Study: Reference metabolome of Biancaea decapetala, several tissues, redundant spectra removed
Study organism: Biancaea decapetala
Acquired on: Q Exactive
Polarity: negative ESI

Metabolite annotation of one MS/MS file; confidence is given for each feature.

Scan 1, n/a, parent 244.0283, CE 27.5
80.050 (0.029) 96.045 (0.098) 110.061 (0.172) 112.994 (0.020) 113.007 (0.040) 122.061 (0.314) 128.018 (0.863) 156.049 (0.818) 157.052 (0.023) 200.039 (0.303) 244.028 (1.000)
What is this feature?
C9H10NO5S-; most likely C9H11NO5S as [M-H]-. No structure assigned. Estimated probability 0.97.
Fragment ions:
  96.045 C5H6NO-
  110.061 C6H8NO-
  113.007 C5H5OS-
  122.061 C7H8NO-
  128.018 C5H6NOS-
  156.049 C7H10NOS-
  200.039 C8H10NO3S-
  244.028 C9H10NO5S- (precursor)
Possible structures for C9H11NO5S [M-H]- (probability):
  O=C(O)C1CC(=O)N2C(C1)SCC2C(=O)O (0.07)
  Cc1sc(=O)n(C(CC(=O)O)C(=O)O)c1C (in silico) (0.06)
  none of these (0.87)

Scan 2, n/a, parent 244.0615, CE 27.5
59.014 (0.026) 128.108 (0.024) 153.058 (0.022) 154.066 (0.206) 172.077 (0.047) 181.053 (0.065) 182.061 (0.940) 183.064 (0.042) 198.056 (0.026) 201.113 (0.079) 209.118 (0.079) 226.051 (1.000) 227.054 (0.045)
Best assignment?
C13H10NO4-; most likely C13H11NO4 as [M-H]-. No structure assigned. Estimated probability 0.94.
Fragment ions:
  154.066 C11H8N-
  172.077 C11H10NO-
  182.061 C12H8NO-
  226.051 C13H8NO3-

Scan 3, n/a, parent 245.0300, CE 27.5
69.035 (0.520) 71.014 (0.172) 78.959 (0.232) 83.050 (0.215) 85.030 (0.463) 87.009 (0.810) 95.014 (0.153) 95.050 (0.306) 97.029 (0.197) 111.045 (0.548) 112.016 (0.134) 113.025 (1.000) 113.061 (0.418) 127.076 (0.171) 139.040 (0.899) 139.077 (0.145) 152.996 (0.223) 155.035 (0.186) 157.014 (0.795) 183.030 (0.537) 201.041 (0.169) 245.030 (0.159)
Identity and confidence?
C9H9O8-; most likely C9H10O8 as [M-H]-. No structure assigned. Estimated probability 0.98.
Fragment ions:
  69.035 C4H5O-
  71.014 C3H3O2-
  83.050 C5H7O-
  85.030 C4H5O2-
  87.009 C3H3O3-
  95.014 C5H3O2-
  95.050 C6H7O-
  97.029 C5H5O2-
  111.045 C6H7O2-
  112.016 C5H4O3-•
  113.025 C5H5O3-
  113.061 C6H9O2-
  139.040 C7H7O3-
  155.035 C7H7O4-
  157.014 C6H5O5-
  183.030 C8H7O5-
  201.041 C8H9O6-
  245.030 C9H9O8- (precursor)

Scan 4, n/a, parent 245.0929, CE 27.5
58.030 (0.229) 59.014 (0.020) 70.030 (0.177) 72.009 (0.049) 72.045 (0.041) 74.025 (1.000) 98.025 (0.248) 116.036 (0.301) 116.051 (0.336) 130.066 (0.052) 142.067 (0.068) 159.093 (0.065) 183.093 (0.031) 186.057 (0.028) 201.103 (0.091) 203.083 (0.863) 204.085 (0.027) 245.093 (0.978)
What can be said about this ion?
Level 2: N-Acetyltryptophan | C13H14N2O3 | [M-H]- | O=C(C)NC(Cc1c[nH]c2ccccc12)C(=O)O.
Fragment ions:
  58.030 C2H4NO-
  70.030 C3H4NO-
  72.009 C2H2NO2-
  72.045 C3H6NO-
  74.025 C2H4NO2- glycinate
  98.025 C4H4NO2-
  116.036 C4H6NO3-
  116.051 C8H6N-
  130.066 C9H8N-
  142.067 C10H8N-
  159.093 C10H11N2-
  183.093 C12H11N2-
  186.057 C11H8NO2-
  201.103 C12H13N2O-
  203.083 C11H11N2O2-
  245.093 C13H13N2O3- (precursor)

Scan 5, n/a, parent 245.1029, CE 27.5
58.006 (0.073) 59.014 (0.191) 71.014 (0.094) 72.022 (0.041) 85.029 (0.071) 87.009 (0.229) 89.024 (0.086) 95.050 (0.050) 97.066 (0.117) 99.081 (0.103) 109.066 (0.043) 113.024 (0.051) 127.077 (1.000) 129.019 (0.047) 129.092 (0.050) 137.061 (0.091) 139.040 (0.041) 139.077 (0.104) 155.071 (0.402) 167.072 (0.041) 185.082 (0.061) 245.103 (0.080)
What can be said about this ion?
Composition C11H17O6-; not identified further. Estimated probability 1.00.
Fragment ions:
  59.014 C2H3O2-
  71.014 C3H3O2-
  85.029 C4H5O2-
  87.009 C3H3O3-
  89.024 C3H5O3-
  95.050 C6H7O-
  97.066 C6H9O-
  99.081 C6H11O-
  109.066 C7H9O-
  113.024 C5H5O3-
  127.077 C7H11O2-
  129.019 C5H5O4-
  129.092 C7H13O2-
  137.061 C8H9O2-
  139.040 C7H7O3-
  139.077 C8H11O2-
  155.071 C8H11O3-
  167.072 C9H11O3-
  185.082 C9H13O4-
  245.103 C11H17O6- (precursor)
